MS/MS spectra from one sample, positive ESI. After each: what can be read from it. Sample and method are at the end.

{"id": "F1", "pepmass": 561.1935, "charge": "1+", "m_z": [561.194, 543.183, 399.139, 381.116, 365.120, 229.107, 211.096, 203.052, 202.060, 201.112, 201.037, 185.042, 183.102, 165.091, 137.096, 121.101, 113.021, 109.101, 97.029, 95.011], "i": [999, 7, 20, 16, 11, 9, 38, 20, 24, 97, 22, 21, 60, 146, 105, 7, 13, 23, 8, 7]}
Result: Ion C26H34NaO12+, likely [M+Na]+ of C26H34O12; structure open. (p = 0.99). It comes off at 3.8 min.
Candidates for C26H34O12 [M+Na]+, with the chance of each: COc1cc(C(O)C(COC2OC(CO)C(O)C(O)C2O)Oc2ccc(C=CCO)cc2OC)ccc1O 10%; other 90%
Peaks: m/z 95.011 C3H4NaO2+; m/z 97.029 C5H5O2+; m/z 109.101 C8H13+; m/z 113.021 C3H6NaO3+; m/z 121.101 C9H13+; m/z 137.096 C9H13O+; m/z 165.091 C10H13O2+; m/z 183.102 C10H15O3+; m/z 185.042 C6H10NaO5+; m/z 201.037 C6H10NaO6+; m/z 201.112 C10H17O4+; m/z 202.060 C10H11NaO3+•; m/z 203.052 C6H12NaO6+; m/z 211.096 C11H15O4+; m/z 229.107 C11H17O5+; m/z 365.120 C16H22NaO8+; m/z 381.116 C16H22NaO9+; m/z 543.183 C26H32NaO11+ (loss of H2O); m/z 561.194 precursor

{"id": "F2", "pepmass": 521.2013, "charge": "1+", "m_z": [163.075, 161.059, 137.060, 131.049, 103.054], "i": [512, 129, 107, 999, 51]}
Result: The ion is C26H33O11+. (p = 1.00). It comes off at 3.9 min.
Peaks: m/z 103.054 C8H7+; m/z 131.049 C9H7O+; m/z 137.060 C8H9O2+; m/z 161.059 C10H9O2+; m/z 163.075 C10H11O2+

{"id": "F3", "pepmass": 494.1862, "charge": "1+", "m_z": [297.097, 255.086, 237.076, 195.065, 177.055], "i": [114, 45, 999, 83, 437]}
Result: Ion C20H32NO13+, likely [M+NH4]+ of C20H28O13; structure open. Likely class: Prenol lipids. (p = 0.99). It comes off at 4.0 min.
Peaks: m/z 177.055 C10H9O3+; m/z 195.065 C10H11O4+; m/z 237.076 C12H13O5+; m/z 255.086 C12H15O6+; m/z 297.097 C14H17O7+

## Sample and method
Organism or sample type: Valeriana officinalis
Acquired on: Orbitrap Fusion
Setting: botanical garden, adult live plants
Material: stem
Title: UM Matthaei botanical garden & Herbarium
